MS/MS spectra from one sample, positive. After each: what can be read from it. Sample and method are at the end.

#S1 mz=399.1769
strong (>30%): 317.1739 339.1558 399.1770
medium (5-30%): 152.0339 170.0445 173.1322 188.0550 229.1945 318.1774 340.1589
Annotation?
Ion C21H28NaO6+, likely [M+Na]+ of C21H28O6; structure open. RT 380 s.
Peaks: m/z 173.1322 C13H17+; m/z 229.1945 C17H25+; m/z 317.1739 C19H25O4+ (loss of C2H3NaO2); m/z 339.1558 C19H24NaO4+ (loss of C2H4O2); m/z 399.1770 precursor

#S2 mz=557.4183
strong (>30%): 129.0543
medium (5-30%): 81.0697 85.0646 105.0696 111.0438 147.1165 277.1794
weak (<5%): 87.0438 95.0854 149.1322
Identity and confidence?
Best ion formula, uncertain: C35H57O5+. RT 576 s.
Peaks: m/z 81.0697 C6H9+; m/z 85.0646 C5H9O+; m/z 87.0438 C4H7O2+; m/z 105.0696 C8H9+; m/z 111.0438 C6H7O2+; m/z 129.0543 C6H9O3+; m/z 147.1165 C11H15+; m/z 149.1322 C11H17+; m/z 277.1794 C17H25O3+

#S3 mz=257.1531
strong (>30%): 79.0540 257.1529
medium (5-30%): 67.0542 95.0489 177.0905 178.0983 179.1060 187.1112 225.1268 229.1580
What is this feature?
Ion formula C17H21O2+; adduct and structure open. RT 339 s.
Peaks: m/z 67.0542 C5H7+; m/z 79.0540 C6H7+; m/z 95.0489 C6H7O+; m/z 177.0905 C11H13O2+ (loss of C6H8); m/z 178.0983 C11H14O2+•; m/z 179.1060 C11H15O2+ (loss of C6H6); m/z 187.1112 C13H15O+ (loss of C4H6O); m/z 225.1268 C16H17O+ (loss of CH4O); m/z 229.1580 C16H21O+ (loss of CO); m/z 257.1529 precursor

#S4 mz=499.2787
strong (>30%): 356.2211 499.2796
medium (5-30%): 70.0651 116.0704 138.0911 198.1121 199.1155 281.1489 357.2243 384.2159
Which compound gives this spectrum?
Ion C28H39N2O6+, likely [M+H]+ of C28H38N2O6; structure open. Class: Carboxylic acids and derivatives. RT 378 s.
Peaks: m/z 70.0651 C4H8N+; m/z 116.0704 C5H10NO2+; m/z 138.0911 C8H12NO+; m/z 198.1121 C10H16NO3+; m/z 281.1489 C14H21N2O4+; m/z 356.2211 C22H30NO3+; m/z 384.2159 C23H30NO4+; m/z 499.2796 precursor

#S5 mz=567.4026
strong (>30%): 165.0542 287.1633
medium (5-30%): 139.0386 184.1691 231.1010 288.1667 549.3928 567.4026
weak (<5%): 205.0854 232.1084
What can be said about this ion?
Best ion formula, uncertain: C36H55O5+. RT 585 s.
Peaks: m/z 139.0386 C7H7O3+; m/z 165.0542 C9H9O3+; m/z 205.0854 C12H13O3+; m/z 231.1010 C14H15O3+; m/z 287.1633 C18H23O3+; m/z 549.3928 C36H53O4+ (loss of H2O); m/z 567.4026 precursor

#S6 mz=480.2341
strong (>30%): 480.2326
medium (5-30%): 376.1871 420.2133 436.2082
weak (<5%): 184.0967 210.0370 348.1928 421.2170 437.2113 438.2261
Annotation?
Ion C26H35NNaO6+, likely [M+Na]+ of C26H35NO6; structure open. RT 349 s.
Peaks: m/z 184.0967 C9H14NO3+; m/z 210.0370 C7H9NNaO5+; m/z 348.1928 C21H27NNaO2+; m/z 376.1871 C22H27NNaO3+; m/z 420.2133 C24H31NNaO4+ (loss of C2H4O2); m/z 436.2082 C24H31NNaO5+ (loss of C2H4O); m/z 438.2261 C26H32NO5+ (loss of H3NaO); m/z 480.2326 precursor

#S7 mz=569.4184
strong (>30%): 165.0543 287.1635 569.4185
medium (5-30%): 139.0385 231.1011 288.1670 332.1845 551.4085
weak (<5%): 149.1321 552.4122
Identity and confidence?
Ion formula C36H57O5+; adduct and structure open. RT 605 s.
Peaks: m/z 139.0385 C7H7O3+; m/z 149.1321 C11H17+; m/z 165.0543 C9H9O3+; m/z 231.1011 C14H15O3+; m/z 287.1635 C18H23O3+; m/z 551.4085 C36H55O4+ (loss of H2O); m/z 569.4185 precursor

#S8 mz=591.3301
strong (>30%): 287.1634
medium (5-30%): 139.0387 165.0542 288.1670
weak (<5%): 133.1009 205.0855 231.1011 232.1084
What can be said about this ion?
Precursor ion composition C36H47O7+; no structure assigned. RT 320 s.
Peaks: m/z 139.0387 C7H7O3+; m/z 165.0542 C9H9O3+; m/z 231.1011 C14H15O3+; m/z 287.1634 C18H23O3+

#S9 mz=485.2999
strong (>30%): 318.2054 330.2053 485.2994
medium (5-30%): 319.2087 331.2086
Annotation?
Ion C28H41N2O5+, likely [M+H]+ of C28H40N2O5; structure open. RT 356 s.
Peaks: m/z 318.2054 C19H28NO3+; m/z 330.2053 C20H28NO3+; m/z 485.2994 precursor
Ranked candidates for C28H40N2O5 [M+H]+: CCC1CN2CCc3cc(OC)c(OC)c(O)c3C2CC1CC1NCCC2CC(=O)C(OC)=CC21 (in silico): 0.08; CCC1CN2CCc3c(cc(OC)c(OC)c3O)C2CC1CC1NCCC2CC(=O)C(OC)=CC21 (in silico): 0.06; none of these: 0.86

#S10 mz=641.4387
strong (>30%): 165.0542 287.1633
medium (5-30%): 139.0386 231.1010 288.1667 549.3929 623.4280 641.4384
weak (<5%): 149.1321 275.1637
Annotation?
C39H61O7+ fits the precursor and fragments; [M+H]+ of C39H60O7. Structure not assigned. RT 562 s.
Peaks: m/z 139.0386 C7H7O3+; m/z 149.1321 C11H17+; m/z 165.0542 C9H9O3+; m/z 231.1010 C14H15O3+; m/z 275.1637 C17H23O3+; m/z 287.1633 C18H23O3+; m/z 549.3929 C36H53O4+ (loss of C3H8O3); m/z 623.4280 C39H59O6+ (loss of H2O); m/z 641.4384 precursor

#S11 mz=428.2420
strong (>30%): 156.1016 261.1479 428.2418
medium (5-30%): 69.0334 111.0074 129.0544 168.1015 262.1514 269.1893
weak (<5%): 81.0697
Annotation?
Best formula C25H33NO5 as [M+H]+; not identified further. RT 405 s.
Peaks: m/z 69.0334 C4H5O+; m/z 81.0697 C6H9+; m/z 111.0074 C5H3O3+; m/z 129.0544 C6H9O3+; m/z 156.1016 C8H14NO2+; m/z 168.1015 C9H14NO2+; m/z 261.1479 C16H21O3+; m/z 269.1893 C19H25O+; m/z 428.2418 precursor

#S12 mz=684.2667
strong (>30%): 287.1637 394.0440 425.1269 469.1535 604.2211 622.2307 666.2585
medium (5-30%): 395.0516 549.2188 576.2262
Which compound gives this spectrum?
Formula only (level 4): C32H47NO11P2, [M+H]+. RT 370 s.
Peaks: m/z 287.1637 C18H23O3+; m/z 394.0440 C13H18NO9P2+; m/z 425.1269 C20H27O6P2+; m/z 469.1535 C22H31O7P2+; m/z 576.2262 C29H40NO7P2+; m/z 604.2211 C30H40NO8P2+ (loss of C2H8O3); m/z 622.2307 C30H42NO9P2+ (loss of C2H6O2); m/z 666.2585 C32H46NO10P2+ (loss of H2O)

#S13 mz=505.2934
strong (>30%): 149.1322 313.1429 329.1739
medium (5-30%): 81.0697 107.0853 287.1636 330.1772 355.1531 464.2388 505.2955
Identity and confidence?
Best ion formula, uncertain: C32H41O5+. This ion alone may not settle the call. RT 417 s.
Peaks: m/z 81.0697 C6H9+; m/z 107.0853 C8H11+; m/z 149.1322 C11H17+; m/z 287.1636 C18H23O3+; m/z 313.1429 C19H21O4+; m/z 329.1739 C20H25O4+; m/z 355.1531 C21H23O5+; m/z 505.2955 precursor

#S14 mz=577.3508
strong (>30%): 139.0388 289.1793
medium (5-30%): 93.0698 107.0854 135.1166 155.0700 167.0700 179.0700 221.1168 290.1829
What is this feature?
Ion formula C36H49O6+; adduct and structure open. RT 423 s.
Peaks: m/z 93.0698 C7H9+; m/z 107.0854 C8H11+; m/z 135.1166 C10H15+; m/z 139.0388 C7H7O3+; m/z 155.0700 C8H11O3+; m/z 167.0700 C9H11O3+; m/z 179.0700 C10H11O3+; m/z 221.1168 C13H17O3+; m/z 289.1793 C18H25O3+

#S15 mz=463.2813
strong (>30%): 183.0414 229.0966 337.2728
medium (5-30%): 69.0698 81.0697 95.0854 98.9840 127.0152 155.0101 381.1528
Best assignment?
Ion C23H44O7P+, likely [M+H]+ of C23H43O7P; structure open. Class: Glycerophospholipids. RT 416 s.
Peaks: m/z 69.0698 C5H9+; m/z 81.0697 C6H9+; m/z 95.0854 C7H11+; m/z 98.9840 H4O4P+; m/z 127.0152 C2H8O4P+; m/z 155.0101 C3H8O5P+; m/z 183.0414 C5H12O5P+; m/z 337.2728 C21H37O3+
Ranked candidates for C23H43O7P [M+H]+: CCCCCC=CCC=CCCCCCCCC(=O)OCC(O)COP(=O)(O)OCC: 0.50; CCCCCC=CCC=CCCCCCCCC(=O)OC(CO)COP(=O)(O)OCC (in silico): 0.03; none of these: 0.47

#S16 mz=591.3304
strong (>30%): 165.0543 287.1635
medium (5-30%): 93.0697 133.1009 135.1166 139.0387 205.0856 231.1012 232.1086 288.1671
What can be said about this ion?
Level 4: C36H47O7+. RT 361 s.
Peaks: m/z 93.0697 C7H9+; m/z 133.1009 C10H13+; m/z 135.1166 C10H15+; m/z 139.0387 C7H7O3+; m/z 165.0543 C9H9O3+; m/z 205.0856 C12H13O3+; m/z 231.1012 C14H15O3+; m/z 232.1086 C14H16O3+•; m/z 287.1635 C18H23O3+

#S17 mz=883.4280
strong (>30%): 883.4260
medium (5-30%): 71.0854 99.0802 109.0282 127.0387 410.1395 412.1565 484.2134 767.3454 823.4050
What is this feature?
Ion C42H68NaO18+, likely [M+Na]+ of C42H68O18; structure open. RT 513 s.
Peaks: m/z 71.0854 C5H11+; m/z 99.0802 C6H11O+; m/z 109.0282 C6H5O2+; m/z 127.0387 C6H7O3+; m/z 767.3454 C36H56NaO16+; m/z 823.4050 C40H64NaO16+ (loss of C2H4O2); m/z 883.4260 precursor

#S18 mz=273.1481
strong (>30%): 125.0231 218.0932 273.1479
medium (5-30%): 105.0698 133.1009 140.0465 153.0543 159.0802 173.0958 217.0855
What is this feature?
Ion formula C17H21O3+; adduct and structure open. RT 412 s.
Peaks: m/z 105.0698 C8H9+; m/z 125.0231 C6H5O3+; m/z 133.1009 C10H13+; m/z 153.0543 C8H9O3+; m/z 159.0802 C11H11O+; m/z 173.0958 C12H13O+; m/z 217.0855 C13H13O3+ (loss of C4H8); m/z 218.0932 C13H14O3+•; m/z 273.1479 precursor

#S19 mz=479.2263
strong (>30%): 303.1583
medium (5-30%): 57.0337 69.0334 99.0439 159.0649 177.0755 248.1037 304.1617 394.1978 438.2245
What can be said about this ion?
Best ion formula, uncertain: C25H35O9+. RT 329 s.
Peaks: m/z 57.0337 C3H5O+; m/z 69.0334 C4H5O+; m/z 99.0439 C5H7O2+; m/z 159.0649 C7H11O4+; m/z 177.0755 C7H13O5+; m/z 248.1037 C14H16O4+•; m/z 303.1583 C18H23O4+; m/z 438.2245 C23H34O8+•

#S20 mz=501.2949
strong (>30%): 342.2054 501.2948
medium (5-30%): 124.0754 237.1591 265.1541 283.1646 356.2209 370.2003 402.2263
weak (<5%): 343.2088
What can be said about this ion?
Best ion formula, uncertain: C28H41N2O6+. RT 390 s.
Peaks: m/z 124.0754 C7H10NO+; m/z 237.1591 C13H21N2O2+; m/z 265.1541 C14H21N2O3+; m/z 283.1646 C14H23N2O4+; m/z 342.2054 C21H28NO3+; m/z 356.2209 C22H30NO3+; m/z 370.2003 C22H28NO4+; m/z 402.2263 C23H32NO5+ (loss of C5H9NO); m/z 501.2948 precursor

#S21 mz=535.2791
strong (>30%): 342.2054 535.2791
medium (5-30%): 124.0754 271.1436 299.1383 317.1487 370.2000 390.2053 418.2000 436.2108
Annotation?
Best ion formula, uncertain: C31H39N2O6+. RT 393 s.
Peaks: m/z 124.0754 C7H10NO+; m/z 271.1436 C16H19N2O2+; m/z 299.1383 C17H19N2O3+; m/z 317.1487 C17H21N2O4+; m/z 342.2054 C21H28NO3+; m/z 370.2000 C22H28NO4+; m/z 390.2053 C25H28NO3+; m/z 418.2000 C26H28NO4+; m/z 436.2108 C26H30NO5+ (loss of C5H9NO); m/z 535.2791 precursor

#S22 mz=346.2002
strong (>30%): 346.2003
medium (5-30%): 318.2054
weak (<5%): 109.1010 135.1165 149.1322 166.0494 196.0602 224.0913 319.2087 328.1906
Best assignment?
Ion formula C20H28NO4+; adduct and structure open. RT 329 s.
Peaks: m/z 109.1010 C8H13+; m/z 135.1165 C10H15+; m/z 149.1322 C11H17+; m/z 166.0494 C8H8NO3+; m/z 196.0602 C9H10NO4+; m/z 224.0913 C11H14NO4+; m/z 318.2054 C19H28NO3+ (loss of CO); m/z 328.1906 C20H26NO3+ (loss of H2O); m/z 346.2003 precursor

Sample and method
Sample origin: Alternaria
Acquired on: Q Exactive
Study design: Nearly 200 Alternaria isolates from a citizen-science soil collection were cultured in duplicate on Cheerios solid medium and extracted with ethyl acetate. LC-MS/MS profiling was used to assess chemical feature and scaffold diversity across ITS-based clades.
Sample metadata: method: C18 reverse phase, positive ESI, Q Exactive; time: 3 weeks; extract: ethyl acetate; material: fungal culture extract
Title: Chemical and Genetic Fungal Diversity
